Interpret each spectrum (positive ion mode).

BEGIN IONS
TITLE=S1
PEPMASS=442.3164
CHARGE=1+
86.096 100 C5H12N+
109.101 15 C8H13+
114.055 17 C5H8NO2+
132.102 28 C6H14NO2+
139.112 64 C9H15O+
156.066 38 C7H10NO3+
173.117 16 C9H17O3+
224.201 55 C14H26NO+
252.196 26 C15H26NO2+
256.155 26 C13H22NO4+
270.206 86 C15H28NO3+
286.201 14 C15H28NO4+
293.212 29 C18H29O3+
378.300 16 C23H40NO3+ (CH2O2 + H2O lost)
407.258 35
424.306 44 C24H42NO5+ (H2O lost)
425.266 35
442.315 21 precursor
END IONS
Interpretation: Ion C24H44NO6+, likely [M+H]+ of C24H43NO6; structure open. Confidence 0.88. Retention 276 s.

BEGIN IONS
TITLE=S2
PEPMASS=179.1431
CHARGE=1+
67.054 14 C5H7+
79.054 10 C6H7+
81.070 31 C6H9+ (C6H10O lost)
91.054 14 C7H7+ (C5H12O lost)
93.070 18 C7H9+ (C5H10O lost)
95.086 36 C7H11+ (C5H8O lost)
97.065 7 C6H9O+ (C6H10 lost)
105.070 21 C8H9+ (C4H10O lost)
107.086 9 C8H11+ (C4H8O lost)
119.086 42 C9H11+ (C3H8O lost)
120.044 14
121.101 11
133.065 11
133.101 29
135.117 18 C10H15+ (C2H4O lost)
161.060 32
161.132 67 C12H17+ (H2O lost)
179.143 100 precursor
END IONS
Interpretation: The ion is C12H19O+. Confidence 1.00. Retention 276 s.

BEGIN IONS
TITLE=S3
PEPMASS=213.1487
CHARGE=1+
67.054 68 C5H7+
69.070 21 C5H9+
79.054 23 C6H7+
81.070 100 C6H9+
83.086 26 C6H11+
93.070 66 C7H9+
95.086 28 C7H11+
97.065 20 C6H9O+
107.086 37 C8H11+
111.080 14 C7H11O+
121.101 24
133.101 24
135.117 31 C10H15+ (C2H6O3 lost)
149.133 77 C11H17+ (CH2O2 + H2O lost)
159.117 36 C12H15+ (3 H2O lost)
172.097 24
177.127 18 C12H17O+ (2 H2O lost)
195.138 24 C12H19O2+ (H2O lost)
END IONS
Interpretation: The ion is C12H21O3+. Confidence 1.00. Retention 276 s.

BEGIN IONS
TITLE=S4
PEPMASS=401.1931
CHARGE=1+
81.070 3 C6H9+
93.070 2
95.086 2 C7H11+
105.070 1
107.086 2
109.101 2
119.086 2
121.101 2
133.101 2
147.117 2
159.117 1
179.032 24 C7H8NaO4+
230.176 2
245.151 44 C14H22NaO2+
246.155 4
247.167 3 C14H24NaO2+
383.183 2 C21H28NaO5+ (H2O lost)
401.192 100 precursor
END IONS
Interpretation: Ion C21H30NaO6+, likely [M+Na]+ of C21H30O6; structure open. Confidence 0.91. Retention 277 s.

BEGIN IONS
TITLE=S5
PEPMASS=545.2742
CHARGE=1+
67.054 10 C5H7+
85.065 31 C5H9O+
95.086 10 C7H11+
113.060 17 C6H9O2+
123.080 23 C8H11O+
281.154 22 C19H21O2+
309.185 26 C21H25O2+
311.201 28 C21H27O2+
333.185 15 C23H25O2+
335.200 30 C23H27O2+
355.191 14 C22H27O4+
387.232 15 C27H31O2+
405.242 59 C27H33O3+
423.253 100 C27H35O4+
424.256 15
509.253 15 C30H37O7+ (2 H2O lost)
527.260 13
545.270 43 precursor
END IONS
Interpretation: The ion is C30H41O9+. Confidence 0.95. Retention 277 s.

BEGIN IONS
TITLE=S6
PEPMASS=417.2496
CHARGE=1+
58.065 26 C3H8N+
115.087 18 C5H11N2O+
134.096 100 C9H12N+
135.100 6
143.082 55 C6H11N2O2+
162.091 4 C10H12NO+
171.149 4
180.102 3
210.160 4 C11H20N3O+
219.113 14 C12H15N2O2+
238.155 19 C12H20N3O2+
247.181 3
256.166 6 C12H22N3O3+
304.166 28 C16H22N3O3+
305.169 3
314.186 5 C18H24N3O2+
329.186 5 C19H25N2O3+ (C3H8N2O lost)
417.249 12 precursor
END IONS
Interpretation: Ion C22H33N4O4+, likely [M+H]+ of C22H32N4O4; structure open. Likely class: Carboxylic acids and derivatives. Confidence 1.00. Retention 277 s.
Possible structures for C22H32N4O4 [M+H]+ (probability): CC(C)CC1N=C(O)C(C)N(C)C(=O)CN=C(O)C(Cc2ccccc2)N(C)C1=O (0.14) | CC(C)CC1NC(=O)C(Cc2ccccc2)N(C)C(=O)CNC(=O)C(C)N(C)C1=O (in silico) (0.03) | something else (0.83)

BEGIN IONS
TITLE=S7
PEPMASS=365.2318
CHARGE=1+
81.070 11 C6H9+
95.086 15 C7H11+
107.086 10 C8H11+
109.101 20 C8H13+
119.086 15 C9H11+
121.101 16
123.044 17 C7H7O2+
133.101 11
141.055 10 C7H9O3+
145.101 12 C11H13+
147.117 12 C11H15+
187.148 12 C14H19+
189.164 20 C14H21+
221.117 12 C13H17O3+
311.200 21 C21H27O2+ (3 H2O lost)
329.211 44 C21H29O3+ (2 H2O lost)
347.221 37 C21H31O4+ (H2O lost)
365.230 100 precursor
END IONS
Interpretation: The ion is C21H33O5+. Confidence 1.00. Retention 277 s.

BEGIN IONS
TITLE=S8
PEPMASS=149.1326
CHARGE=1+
55.054 2 C4H7+ (C7H10 lost)
67.054 15 C5H7+ (C6H10 lost)
69.070 6 C5H9+ (C6H8 lost)
79.054 12 C6H7+ (C5H10 lost)
81.070 33 C6H9+ (C5H8 lost)
82.073 1
83.086 3 C6H11+ (C5H6 lost)
91.054 2 C7H7+ (C4H10 lost)
93.070 35 C7H9+ (C4H8 lost)
94.073 2
95.086 5 C7H11+ (C4H6 lost)
105.070 1
107.086 33 C8H11+ (C3H6 lost)
108.089 2
121.065 10
121.101 14
132.044 2
149.133 100 precursor
END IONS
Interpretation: The ion is C11H17+. Confidence 1.00. Retention 277 s.

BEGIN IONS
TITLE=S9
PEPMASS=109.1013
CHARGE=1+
55.055 6 C4H7+ (C4H6 lost)
67.054 100 C5H7+ (C3H6 lost)
68.058 4
69.070 3
79.054 5 C6H7+ (C2H6 lost)
81.070 28 C6H9+ (C2H4 lost)
87.004 2
107.086 3
109.101 100 precursor
END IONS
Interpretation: The ion is C8H13+. Confidence 1.00. Retention 278 s.

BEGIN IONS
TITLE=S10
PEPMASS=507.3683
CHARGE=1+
67.054 72 C5H7+
71.086 49 C5H11+
81.070 100 C6H9+
83.086 50 C6H11+
93.070 66 C7H9+
95.086 76 C7H11+
97.101 49 C7H13+
99.081 48 C6H11O+
107.086 48 C8H11+
109.101 55 C8H13+
121.101 49
125.096 54 C8H13O+
179.070 48 C10H11O3+
196.097 48
277.216 91 C18H29O2+
295.227 49 C18H31O3+
471.347 64 C30H47O4+ (2 H2O lost)
489.358 89 C30H49O5+ (H2O lost)
END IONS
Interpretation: The ion is C30H51O6+. Confidence 0.98. Retention 278 s.

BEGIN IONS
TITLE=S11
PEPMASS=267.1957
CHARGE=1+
71.086 30 C5H11+
81.070 15 C6H9+
93.070 20 C7H9+
95.086 12 C7H11+
99.080 39 C6H11O+
107.086 16 C8H11+
109.101 10 C8H13+
117.070 24 C9H9+
119.086 14 C9H11+
123.080 13 C8H11O+
133.101 31
135.080 28 C9H11O+
189.164 23
203.180 21 C15H23+ (CH2O2 + H2O lost)
213.164 11 C16H21+ (3 H2O lost)
231.174 58 C16H23O+ (2 H2O lost)
249.185 100 C16H25O2+ (H2O lost)
250.181 23
END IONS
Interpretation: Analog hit: FA 18:2;O | [M+H]+ | delta -30.0470 | -C2H6. (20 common, 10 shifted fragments) Ion C16H27O3+, neutral C16H26O3. Treat the relationship as a lead only. Retention 278 s.

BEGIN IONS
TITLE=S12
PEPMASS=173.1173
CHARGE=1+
55.055 4
59.049 5 C3H7O+
67.054 68 C5H7+
71.049 4
81.070 7 C6H9+ (C3H8O3 lost)
83.086 8 C6H11+ (C3H6O3 lost)
86.096 4
91.054 4 C7H7+ (C2H10O3 lost)
95.086 5 C7H11+ (C2H6O3 lost)
109.101 100 C8H13+ (CH2O2 + H2O lost)
110.105 6
111.080 3
119.086 6 C9H11+ (3 H2O lost)
131.086 7
137.096 4
145.101 4
155.107 5 C9H15O2+ (H2O lost)
173.117 15 precursor
END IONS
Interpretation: The ion is C9H17O3+. Confidence 1.00. Retention 279 s.

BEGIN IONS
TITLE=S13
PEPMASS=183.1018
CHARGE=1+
123.044 14 C7H7O2+ (C3H8O lost)
125.060 2 C7H9O2+ (C3H6O lost)
139.075 3 C8H11O2+ (C2H4O lost)
141.055 100 C7H9O3+ (C3H6 lost)
142.058 5
165.091 15 C10H13O2+ (H2O lost)
183.102 41 precursor
END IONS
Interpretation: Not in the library, but it fragments like 2-Methyl-5-(prop-1-en-2-yl)cyclohex-3-enone (C=C(C)C1C=CC(C)C(=O)C1) offset by +31.9898 = +O2. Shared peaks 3, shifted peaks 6. So [M+H]+ of C10H14O3. Probably two more oxygens; the site is not known. The link is tentative. Retention 279 s.

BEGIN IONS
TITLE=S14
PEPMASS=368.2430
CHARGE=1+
81.070 21 C6H9+
93.070 15 C7H9+
95.086 25 C7H11+
107.086 15 C8H11+
109.065 30 C7H9O+
109.101 13 C8H13+
119.086 13 C9H11+
121.101 16
133.101 15
137.060 57 C8H9O2+
149.096 15 C10H13O+
177.091 13 C11H13O2+
287.165 15 C18H23O3+ (C2H11NO2 lost)
305.175 23 C18H25O4+ (C2H9NO lost)
309.207 12
323.185 100 C18H27O5+ (C2H7N lost)
324.189 11
368.246 13 precursor
END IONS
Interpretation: The ion is C20H34NO5+. Confidence 0.99. Retention 279 s.

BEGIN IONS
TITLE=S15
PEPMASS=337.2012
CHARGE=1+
81.070 16 C6H9+
93.070 7 C7H9+
95.049 9 C6H7O+
107.086 12 C8H11+
109.065 62 C7H9O+
117.070 8 C9H9+
121.101 9
131.086 17 C10H11+
133.065 14 C9H9O+
135.081 11 C9H11O+
137.060 100 C8H9O2+
149.096 29 C10H13O+
159.080 16 C11H11O+
177.091 30 C11H13O2+
195.102 16 C11H15O3+
269.154 16 C18H21O2+ (CH8O3 lost)
287.164 10 C18H23O3+ (CH6O2 lost)
337.201 51 precursor
END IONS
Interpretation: The ion is C19H29O5+. Confidence 0.95. Retention 280 s.

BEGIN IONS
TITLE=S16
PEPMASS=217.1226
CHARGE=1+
91.054 4 C7H7+
105.070 6 C8H9+
129.070 10 C10H9+ (C4H8O2 lost)
131.086 10 C10H11+ (C4H6O2 lost)
133.065 20 C9H9O+ (C5H8O lost)
143.086 5 C11H11+ (C3H6O2 lost)
145.101 4 C11H13+ (C3H4O2 lost)
155.086 4 C12H11+ (C2H6O2 lost)
157.101 43 C12H13+ (C2H4O2 lost)
171.117 65 C13H15+ (CH2O2 lost)
172.120 4
173.132 4 C13H17+ (CO2 lost)
175.112 8 C12H15O+ (C2H2O lost)
189.128 14 C13H17O+ (CO lost)
198.066 14
199.070 4
199.112 19 C14H15O+ (H2O lost)
217.122 100 precursor
END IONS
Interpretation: The ion is C14H17O2+. Confidence 1.00. Retention 281 s.

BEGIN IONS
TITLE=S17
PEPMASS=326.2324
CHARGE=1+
67.054 23 C5H7+
71.049 31 C4H7O+
79.054 27 C6H7+
81.070 51 C6H9+
93.070 43 C7H9+
95.086 71 C7H11+
107.086 32 C8H11+
109.065 65 C7H9O+
113.096 22 C7H13O+
119.086 26 C9H11+
121.101 44
133.101 23
135.117 41 C10H15+
137.060 100 C8H9O2+
273.185 34 C18H25O2+ (2 H2O + NH3 lost)
289.180 30
291.196 47 C18H27O3+ (H2O + NH3 lost)
309.207 81 C18H29O4+ (NH3 lost)
END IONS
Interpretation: Ion C18H32NO4+, likely [M+NH4]+ of C18H28O4; structure open. Confidence 0.92. Retention 281 s.

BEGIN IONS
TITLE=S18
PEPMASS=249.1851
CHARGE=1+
67.054 22 C5H7+
79.054 30 C6H7+
81.070 28 C6H9+
93.070 35 C7H9+
95.086 27 C7H11+
97.101 19 C7H13+
99.081 17 C6H11O+
107.086 31 C8H11+
109.101 28 C8H13+
119.086 26 C9H11+
121.101 32
133.101 28
135.081 18 C9H11O+
135.117 19 C10H15+
189.164 32 C14H21+ (C2H4O2 lost)
231.139 19
231.174 37 C16H23O+ (H2O lost)
249.185 100 precursor
END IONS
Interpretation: The ion is C16H25O2+. Confidence 1.00. Retention 281 s.

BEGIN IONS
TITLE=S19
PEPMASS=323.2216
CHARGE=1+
71.049 29 C4H7O+
79.054 12 C6H7+
81.070 23 C6H9+
93.070 21 C7H9+
95.086 26 C7H11+
107.049 9 C7H7O+
107.086 18 C8H11+
109.065 72 C7H9O+
121.101 18
131.086 10 C10H11+
135.117 27 C10H15+
137.060 100 C8H9O2+
147.081 13 C10H11O+
149.096 13 C10H13O+
177.091 13 C11H13O2+
273.185 17 C18H25O2+ (CH6O2 lost)
291.196 16 C18H27O3+ (CH4O lost)
323.222 14 precursor
END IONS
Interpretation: The ion is C19H31O4+. Confidence 1.00. Retention 281 s.

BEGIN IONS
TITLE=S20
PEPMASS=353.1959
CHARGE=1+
71.049 19 C4H7O+
99.044 24 C5H7O2+
119.086 31 C9H11+
133.101 30
161.096 57 C11H13O+
177.128 28 C12H17O+
179.107 81 C11H15O2+
185.096 35 C13H13O+
217.122 59 C14H17O2+
225.128 37 C16H17O+
227.107 19
239.143 26 C17H19O+
245.118 29
257.154 26 C17H21O2+ (C2H8O4 lost)
267.138 53 C18H19O2+ (CH10O4 lost)
285.149 83 C18H21O3+ (CH8O3 lost)
303.159 42 C18H23O4+ (CH6O2 lost)
317.175 100 C19H25O4+ (2 H2O lost)
END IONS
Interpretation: The ion is C19H29O6+. Confidence 0.99. Retention 282 s.

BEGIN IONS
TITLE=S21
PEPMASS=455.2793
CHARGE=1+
69.070 29 C5H9+
71.049 51 C4H7O+
81.070 26 C6H9+
83.086 29 C6H11+
95.086 32 C7H11+
97.065 49 C6H9O+
107.086 21 C8H11+
109.065 21 C7H9O+
111.081 49 C7H11O+
121.101 21
173.096 27 C12H13O+
189.091 47 C12H13O2+
203.107 25 C13H15O2+
279.138 21 C19H19O2+
281.154 21 C19H21O2+
367.190 21 C23H27O4+ (C5H12O lost)
437.270 65 C28H37O4+ (H2O lost)
455.279 100 precursor
END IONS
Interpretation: The ion is C28H39O5+. Confidence 0.99. Retention 282 s.

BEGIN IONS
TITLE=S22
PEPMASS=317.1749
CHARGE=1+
95.086 7 C7H11+
145.101 7 C11H13+
159.117 12 C12H15+
161.096 8 C11H13O+
185.096 16 C13H13O+
197.133 9 C15H17+
199.112 16 C14H15O+
207.117 10 C16H15+
217.123 100 C14H17O2+
218.126 9
225.128 32 C16H17O+ (C3H8O3 lost)
239.143 11 C17H19O+ (C2H6O3 lost)
249.128 7 C18H17O+ (CH8O3 lost)
257.154 11 C17H21O2+ (C2H4O2 lost)
267.138 25 C18H19O2+ (CH6O2 lost)
285.149 18 C18H21O3+ (CH4O lost)
299.165 8 C19H23O3+ (H2O lost)
317.175 85 precursor
END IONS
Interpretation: The ion is C19H25O4+. Confidence 1.00. Retention 283 s.

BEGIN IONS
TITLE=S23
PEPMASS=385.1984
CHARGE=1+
81.070 3 C6H9+
93.070 2 C7H9+
95.086 3 C7H11+
107.086 2 C8H11+
109.065 3 C7H9O+
119.086 2 C9H11+
121.101 2
133.101 2
137.060 4 C8H9O2+
159.117 2 C12H15+
163.037 10 C7H8NaO3+
170.154 2
216.160 3
245.151 31 C14H22NaO2+
246.155 3
307.191 2 C18H27O4+ (C3H3NaO lost)
309.206 2 C18H29O4+ (C3HNaO lost)
385.199 100 precursor
END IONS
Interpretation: Ion C21H30NaO5+, likely [M+Na]+ of C21H30O5; structure open. Confidence 0.91. Retention 284 s.

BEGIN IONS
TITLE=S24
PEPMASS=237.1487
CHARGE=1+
79.054 34 C6H7+
81.070 16 C6H9+
93.070 32 C7H9+
97.065 11 C6H9O+
119.086 17 C9H11+
121.065 100 C8H9O+
123.081 20 C8H11O+
131.086 13 C10H11+
135.080 91 C9H11O+
159.117 31 C12H15+ (C2H6O3 lost)
161.096 12 C11H13O+ (C3H8O2 lost)
173.133 45 C13H17+ (CH2O2 + H2O lost)
177.127 18 C12H17O+ (C2H4O2 lost)
183.117 25 C14H15+ (3 H2O lost)
191.143 13 C13H19O+ (CH2O2 lost)
201.127 57 C14H17O+ (2 H2O lost)
219.138 77 C14H19O2+ (H2O lost)
237.148 83 precursor
END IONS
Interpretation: The ion is C14H21O3+. Confidence 1.00. Retention 285 s.

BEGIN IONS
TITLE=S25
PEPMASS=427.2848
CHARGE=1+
81.070 8 C6H9+
85.065 18 C5H9O+
95.086 9 C7H11+
113.060 10 C6H9O2+
123.081 14 C8H11O+
136.062 7
145.101 8 C11H13+
159.117 7 C12H15+
249.164 9 C19H21+
267.175 29 C19H23O+
297.221 7 C21H29O+
313.216 16 C21H29O2+
351.232 10 C24H31O2+ (C3H8O2 lost)
385.199 7
391.264 14 C27H35O2+ (2 H2O lost)
409.274 100 C27H37O3+ (H2O lost)
410.277 17
427.283 45 precursor
END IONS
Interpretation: The ion is C27H39O4+. Confidence 1.00. Retention 285 s.

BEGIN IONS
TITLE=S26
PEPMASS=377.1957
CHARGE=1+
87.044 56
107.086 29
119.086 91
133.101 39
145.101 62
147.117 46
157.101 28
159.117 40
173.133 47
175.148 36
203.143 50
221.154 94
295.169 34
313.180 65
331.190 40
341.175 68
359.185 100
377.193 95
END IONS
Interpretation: No annotation. Retention 285 s.

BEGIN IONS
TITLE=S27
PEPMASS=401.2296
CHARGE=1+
177.052 6 C8H10NaO3+
247.167 75 C14H24NaO2+
248.170 7
401.231 100 precursor
END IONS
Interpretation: Ion C22H34NaO5+, likely [M+Na]+ of C22H34O5; structure open. Likely class: Prenol lipids. Confidence 1.00. Retention 285 s.
Possible structures for C22H34O5 [M+Na]+ (probability): Tricycloalternarene 7b, COC1CCC2=C(CC3C(C(C)CCC(O)C(C)(C)O)=CCC3(C)O2)C1=O (0.09) | Tricycloalternarene 7a, COC1CCC(=O)C2=C1OC1(C)CC=C(C(C)CCC(O)C(C)(C)O)C1C2 (0.07) | something else (0.84)

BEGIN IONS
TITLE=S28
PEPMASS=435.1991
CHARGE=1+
287.162 3
355.188 9 C20H28NaO4+ (CH4O4 lost)
371.183 6 C20H28NaO5+ (CH2O2 + H2O lost)
399.177 38
400.181 5
416.172 4
417.188 100 C21H30NaO7+ (H2O lost)
418.191 13
END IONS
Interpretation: Ion C21H32NaO8+, likely [M+Na]+ of C21H32O8; structure open. Confidence 0.95. Retention 286 s.

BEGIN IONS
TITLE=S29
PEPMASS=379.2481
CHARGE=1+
95.049 56 C6H7O+
95.086 23 C7H11+
109.101 42 C8H13+
119.086 53 C9H11+
121.101 52
123.044 81 C7H7O2+
133.101 31
137.060 27 C8H9O2+
145.101 36 C11H13+
147.117 38 C11H15+
155.070 54 C8H11O3+
187.148 43 C14H19+
189.164 81 C14H21+
221.153 27 C14H21O2+
311.201 33 C21H27O2+ (CH8O3 lost)
343.189 24
343.227 100 C22H31O3+ (2 H2O lost)
361.238 52 C22H33O4+ (H2O lost)
END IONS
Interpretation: The ion is C22H35O5+. Likely class: Prenol lipids. Confidence 1.00. Retention 286 s.

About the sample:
Sample origin: Alternaria
MS platform: Q Exactive
Method: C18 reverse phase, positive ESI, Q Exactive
Material: fungal culture extract
Time: 3 weeks
Extract: ethyl acetate
Study: Chemical and Genetic Fungal Diversity
Tags: LCMS, ALTERNARIA
